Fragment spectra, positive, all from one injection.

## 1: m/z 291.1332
124.0757 25 C7H10NO+
157.1015 5
202.1225 5 C13H16NO+
203.1071 4 C13H15O2+
215.1183 29 C13H15N2O+
231.1166 5
245.1295 40 C14H17N2O2+
246.1126 8 C14H16NO3+
247.1445 5 C14H19N2O2+
259.1078 20 C14H15N2O3+
273.1218 13
273.1562 5
274.1068 5 C15H16NO4+
291.1336 100 precursor
-> Composition C15H19N2O4+; not identified further. Elutes at 232 s.

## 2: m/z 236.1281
105.0699 2
120.0809 3
147.0678 5
148.0750 3
176.1068 12 C11H14NO+
189.9996 4
190.1221 3
204.1020 100 C12H14NO2+
218.0815 3
218.1171 5 C13H16NO2+
218.1539 6
236.1283 32 precursor
-> Likely formula C13H17NO3 ([M+H]+, ion C13H18NO3+). Elutes at 235 s.

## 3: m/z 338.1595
88.0394 100 C3H6NO2+
93.0701 10 C7H9+
95.0854 8 C7H11+
111.0805 7 C7H11O+
145.1012 7
173.0961 25 C12H13O+
200.1065 9 C13H14NO+
201.0909 14 C13H13O2+
246.1122 7 C14H16NO3+
278.1389 9 C15H20NO4+
320.1136 10
320.1516 11
320.1854 7
338.1605 50 precursor
-> Composition C17H24NO6+; not identified further. Elutes at 236 s.

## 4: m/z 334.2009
86.0966 1 C5H12N+
124.1120 1 C8H14N+
130.0864 3 C6H12NO2+
176.1439 1 C12H18N+
182.1177 2 C10H16NO2+
187.1078 2
190.1593 1 C13H20N+
274.1102 1
288.1266 1
288.1966 1 C18H26NO2+
316.1207 3
316.1568 1
316.1907 14 C19H26NO3+
334.2016 100 precursor
-> Likely formula C19H27NO4 ([M+H]+, ion C19H28NO4+). Elutes at 236 s.

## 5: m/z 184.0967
96.0807 2
110.0601 13 C6H8NO+
121.0649 2
122.0965 3
124.0758 100 C7H10NO+
138.0914 23 C8H12NO+
152.0707 3
166.0863 26 C9H12NO2+
184.0969 55 precursor
-> Composition C9H14NO3+; not identified further. Elutes at 239 s.

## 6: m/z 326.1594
80.0497 19 C5H6N+
106.0651 26 C7H8N+
166.0863 48 C9H12NO2+
202.1226 73 C13H16NO+
203.1066 15 C13H15O2+
206.1176 14 C12H16NO2+
212.0915 51 C10H14NO4+
220.1334 17 C13H18NO2+
230.1176 25 C14H16NO2+
248.1279 16 C14H18NO3+
262.1436 81 C15H20NO3+
280.1540 100 C15H22NO4+
308.1486 42 C16H22NO5+
326.1598 92 precursor
-> Likely formula C16H23NO6 ([M+H]+, ion C16H24NO6+). Likely class: Carboxylic acids and derivatives. Elutes at 240 s.

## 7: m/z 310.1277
120.0808 19 C8H10N+
121.0839 17
138.0914 100 C8H12NO+
232.0974 18 C13H14NO3+
246.1117 17 C14H16NO3+
250.1055 15
250.1451 12
264.1213 18
278.1007 13
278.1467 14
278.1761 12
292.1183 46 C15H18NO5+
292.1549 16
310.1280 73 precursor
-> Composition C15H20NO6+; not identified further. Elutes at 245 s.

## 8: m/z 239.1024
133.0757 12 C8H9N2+
137.0711 4
147.0552 7 C8H7N2O+
147.0805 3
161.0713 4
161.0954 3
175.0753 3
175.1113 4
179.0820 17 C9H11N2O2+
179.1053 4
193.0998 5
207.0765 100 C10H11N2O3+
221.0926 81 C11H13N2O3+
239.1048 34 precursor
-> Likely formula C11H14N2O4 ([M+H]+, ion C11H15N2O4+). Elutes at 247 s.
Ranked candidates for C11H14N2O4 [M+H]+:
3-[5-(3-methoxy-3-oxopropyl)pyrazin-2-yl]propanoic acid, COC(=O)CCc1cnc(CCC(=O)O)cn1 0.17
other 0.83

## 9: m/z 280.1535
80.0497 33 C5H6N+
95.0856 17 C7H11+
133.1011 16 C10H13+
140.0707 12 C7H10NO2+
145.1012 11
166.0864 11 C9H12NO2+
174.1278 13 C12H16N+
202.1229 16 C13H16NO+
220.1328 12 C13H18NO2+
234.1491 12 C14H20NO2+
248.1283 11 C14H18NO3+
262.1079 14
262.1437 16 C15H20NO3+
280.1543 100 precursor
-> Composition C15H22NO4+; not identified further. Elutes at 247 s.

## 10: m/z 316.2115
79.0544 4 C6H7+
81.0701 100 C6H9+
84.0445 13 C4H6NO+
86.0965 4 C5H12N+
95.0856 42 C7H11+
116.0706 32 C5H10NO2+
130.0500 26 C5H8NO3+
137.1325 41 C10H17+
145.0496 6 C6H9O4+
157.1338 2
162.0762 98 C6H12NO4+
298.2017 5 C16H28NO4+
-> Likely formula C16H29NO5 ([M+H]+, ion C16H30NO5+). Elutes at 248 s.

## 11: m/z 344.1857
86.0965 7 C5H12N+
148.1121 73 C10H14N+
178.0715 3
199.1810 3
227.1761 2
243.1012 3
309.0959 2
309.1324 2
344.1860 100 precursor
-> Best ion formula, uncertain: C20H26NO4+. Elutes at 250 s.

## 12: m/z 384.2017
94.0652 8 C6H8N+
117.0546 23 C5H9O3+
132.0807 7 C9H10N+
157.0499 9 C7H9O4+
178.0861 8 C10H12NO2+
192.1018 15 C11H14NO2+
195.1016 6 C11H15O3+
220.0970 6 C12H14NO3+
252.1230 54 C13H18NO4+
303.1222 4 C17H19O5+
349.1289 8
366.1597 4
367.1371 6
384.2027 100 precursor
-> Formula only (level 4): C19H29NO7, [M+H]+. Elutes at 251 s.

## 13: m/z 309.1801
86.0965 100 C5H12N+
136.0757 44 C8H10NO+
137.0597 14 C8H9O2+
179.0702 47 C10H11O3+
196.0968 95 C10H14NO3+
203.1052 16
217.1221 12 C14H17O2+
245.1158 18
259.1080 12
263.1320 12
277.1180 25
277.1543 16 C15H21N2O3+
291.1287 26
309.1820 78 precursor
-> Likely formula C16H24N2O4 ([M+H]+, ion C16H25N2O4+). Likely class: Carboxylic acids and derivatives. Elutes at 252 s.
Ranked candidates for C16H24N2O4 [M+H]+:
COC(=O)C(Cc1ccc(O)cc1)NC(=O)C(N)CC(C)C 0.18
other 0.82

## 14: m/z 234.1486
117.0698 9 C9H9+
143.0856 3 C11H11+
160.1122 81 C11H14N+
174.1280 3
188.0028 4
188.1073 2
190.0439 2
202.1227 8 C13H16NO+
216.1013 3
216.1388 3
219.1261 3
234.1488 100 precursor
-> Composition C14H20NO2+; not identified further. Elutes at 252 s.

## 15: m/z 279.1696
86.0965 42 C5H12N+
119.0856 5 C9H11+
120.0808 100 C8H10N+
145.1014 5
147.1167 4 C11H15+
173.0957 6 C12H13O+
187.1113 4 C13H15O+
190.1225 9 C12H16NO+
215.1066 5 C14H15O2+
233.1180 4 C14H17O3+
234.1121 6 C13H16NO3+
247.1102 7
261.1196 4
279.1699 40 precursor
-> Likely formula C15H22N2O3 ([M+H]+, ion C15H23N2O3+). Likely class: Carboxylic acids and derivatives. Elutes at 252 s.

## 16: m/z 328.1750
75.0443 12 C3H7O2+
81.0700 3 C6H9+
84.0445 23 C4H6NO+
91.0542 5 C7H7+
93.0699 70 C7H9+
95.0491 3 C6H7O+
111.0804 10 C7H11O+
116.0706 45 C5H10NO2+
121.1012 45 C9H13+
130.0499 38 C5H8NO3+
145.0495 10
149.0962 4 C10H13O+
162.0761 100 C6H12NO4+
328.1747 15 precursor
-> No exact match. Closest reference: a known compound, CC(=CCNC(CCC(=O)O)C(=O)O)CCC=C(C)C(=O)O ([M+H]+ 314.1598), shifted by +14.0157 (+CH2). Formula C16H25NO6, [M+H]+. Likely change: one more CH2 (methylated form or homolog). Elutes at 253 s.

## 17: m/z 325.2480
81.0699 8 C6H9+
85.0649 11 C5H9O+
109.0648 9 C7H9O+
114.0914 99 C6H12NO+
127.0753 15 C7H11O2+
131.1179 100 C6H15N2O+
199.1804 15 C11H23N2O+
215.1070 5
257.1858 24 C13H25N2O3+
261.1107 6
279.1235 6
307.1212 8
307.1591 5
325.2488 74 precursor
-> Composition C18H33N2O3+; not identified further. Elutes at 253 s.

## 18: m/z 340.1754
88.0394 35 C3H6NO2+
94.0651 15 C6H8N+
95.0855 13 C7H11+
175.1119 9 C12H15O+
202.1224 12 C13H16NO+
203.1067 11 C13H15O2+
234.1486 8 C14H20NO2+
248.0919 12
248.1280 19 C14H18NO3+
266.1016 15 C13H16NO5+
280.1540 18 C15H22NO4+
294.1694 91 C16H24NO4+
308.1491 12 C16H22NO5+
340.1757 100 precursor
-> Composition C17H26NO6+; not identified further. Elutes at 254 s.

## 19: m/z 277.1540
120.0808 38 C8H10N+
130.0863 100 C6H12NO2+
157.0764 2
232.1331 4 C14H18NO2+
245.0556 3
277.1544 23 precursor
-> Likely formula C15H20N2O3 ([M+H]+, ion C15H21N2O3+). Likely class: Carboxylic acids and derivatives. Elutes at 259 s.

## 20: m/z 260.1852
85.0285 3
99.0441 100 C5H7O2+
201.1122 10 C10H17O4+
260.1862 23 precursor
-> Composition C13H26NO4+; not identified further. Elutes at 261 s.
Ranked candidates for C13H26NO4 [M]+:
[4-carboxy-3-(3-methylbutanoyloxy)butyl]-trimethylazanium, CC(C)CC(=O)OC(CC[N+](C)(C)C)CC(=O)O 0.09
(4-carboxy-3-pentanoyloxybutyl)-trimethylazanium, CCCCC(=O)OC(CC[N+](C)(C)C)CC(=O)O 0.05
other 0.86

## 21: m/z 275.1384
143.0857 5 C11H11+
157.1014 5
169.1016 5 C13H13+
200.0943 6
212.1074 21 C14H14NO+
228.0890 34 C13H12N2O2+•
229.0983 45
229.1328 7 C14H17N2O+
239.1197 7
240.1011 5 C15H14NO2+
242.1051 65 C14H14N2O2+•
243.1129 6 C14H15N2O2+
257.1287 100 C15H17N2O2+
275.1381 60 precursor
-> Likely formula C15H18N2O3 ([M+H]+, ion C15H19N2O3+). Elutes at 264 s.

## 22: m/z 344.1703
86.0965 56 C5H12N+
93.0699 46 C7H9+
100.0394 43 C4H6NO2+
118.0498 15 C4H8NO3+
121.1012 95 C9H13+
146.0448 29 C5H8NO4+
164.0555 100 C5H10NO5+
166.0861 11 C9H12NO2+
184.0968 7 C9H14NO3+
185.1650 41
199.1801 7
213.1600 20
240.1129 10
309.1335 7 C16H21O6+
-> Composition C16H26NO7+; not identified further. Elutes at 265 s.

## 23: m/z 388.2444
84.0446 16 C4H6NO+
86.0965 47 C5H12N+
116.0707 23 C5H10NO2+
144.0656 34 C6H10NO3+
158.0814 10 C7H12NO3+
159.0655 7 C7H11O4+
176.0919 100 C7H14NO4+
185.1650 46 C10H21N2O+
213.1600 10 C11H21N2O2+
275.1595 5 C12H23N2O5+
289.1760 4 C13H25N2O5+
307.1173 5
325.1273 4
353.1234 5
-> Likely formula C18H33N3O6 ([M+H]+, ion C18H34N3O6+). Elutes at 265 s.

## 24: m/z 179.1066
91.0544 11 C7H7+
93.0699 11 C7H9+
95.0490 15 C6H7O+
105.0700 39 C8H9+
107.0856 21 C8H11+
119.0856 35 C9H11+
133.0649 15 C9H9O+
133.1012 69 C10H13+
137.0599 11 C8H9O2+
138.0916 10
151.0754 11 C9H11O2+
151.1120 10 C10H15O+
161.0961 38 C11H13O+
179.1066 100 precursor
-> Composition C11H15O2+; not identified further. Elutes at 273 s.

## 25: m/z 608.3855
87.0441 11 C4H7O2+
89.0598 100 C4H9O2+
117.0911 2 C6H13O2+
131.0708 2
133.0860 67 C6H13O3+
177.1122 19 C8H17O4+
340.1753 6
591.3561 4
-> C26H54O14, [M+NH4]+: HO-PEG13-OH or an isomer (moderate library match). OCCOCCOCCOCCOCCOCCOCCOCCOCCOCCOCCOCCOCCO. Elutes at 273 s.

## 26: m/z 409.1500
257.1163 35 C16H17O3+
271.1325 34 C17H19O3+
285.1125 42 C17H17O4+
299.1277 37 C18H19O4+
303.1242 33
317.1402 33
327.1226 41 C19H19O5+
331.1187 45 C18H19O6+
345.1349 63
349.1320 34
363.1454 51
373.1274 39 C20H21O7+
391.1392 74 C20H23O8+
409.1508 100 precursor
-> Likely formula C20H24O9 ([M+H]+, ion C20H25O9+). Elutes at 275 s.

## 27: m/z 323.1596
84.0445 20
116.0706 2 C5H10NO2+
120.0808 100 C8H10N+
121.0648 7 C8H9O+
131.0492 4 C9H7O+
144.0656 7 C6H10NO3+
163.0755 6 C10H11O2+
180.1020 60 C10H14NO2+
186.0914 5
246.1127 5
291.1331 4
305.1423 4
306.1330 7
323.1577 9 precursor
-> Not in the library, but it fragments like 3-amino-4-((1-methoxy-1-oxo-3-phenylpropan-2-yl)amino)-2-oxobutanoic acid pentanoyl chloride (CCCCC(=O)NC(CNC(Cc1ccccc1)C(=O)OC)C(=O)C(=O)O) offset by -56.0262 = -C3H4O. Ion C16H23N2O5+, neutral C16H22N2O5. The link is tentative. Elutes at 275 s.

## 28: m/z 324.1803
94.0653 11 C6H8N+
132.0808 17 C9H10N+
157.0499 16 C7H9O4+
160.0750 7 C10H10NO+
178.0863 16 C10H12NO2+
192.1018 32 C11H14NO2+
195.1018 9 C11H15O3+
220.0971 13 C12H14NO3+
246.1124 8 C14H16NO3+
252.1231 100 C13H18NO4+
264.1228 8 C14H18NO4+
292.1183 9
306.1344 17
324.1812 34 precursor
-> Precursor ion composition C17H26NO5+; no structure assigned. Elutes at 280 s.

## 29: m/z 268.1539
93.0699 11 C7H9+
121.0649 8 C8H9O+
121.1012 13 C9H13+
135.1168 10 C10H15+
147.1172 9 C11H15+
177.1273 9 C12H17O+
195.1381 9 C12H19O2+
204.1380 11 C13H18NO+
208.0973 9 C11H14NO3+
222.1490 57 C13H20NO2+
236.0918 11
250.1078 9
250.1449 9
268.1548 100 precursor
-> Composition C14H22NO4+; not identified further. Elutes at 281 s.

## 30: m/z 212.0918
81.0700 7 C6H9+
109.0647 3
124.0758 40 C7H10NO+
128.1067 5 C7H14NO+
141.0910 4 C8H13O2+
152.0706 12 C8H10NO2+
156.1021 24 C8H14NO2+
162.0551 8 C9H8NO2+
180.0296 4
180.0657 14 C9H10NO3+
180.1016 4
184.0969 100 C9H14NO3+
194.1180 4
212.0915 47 precursor
-> Composition C10H14NO4+; not identified further. Elutes at 284 s.

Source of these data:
Source given for the study: environmental samples
Acquired on: Q Exactive
Material: seawater dissolved organic matter
Extract: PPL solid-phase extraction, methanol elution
Latitude and longitude as deposited: 34.85 N, 121.55 W
Method: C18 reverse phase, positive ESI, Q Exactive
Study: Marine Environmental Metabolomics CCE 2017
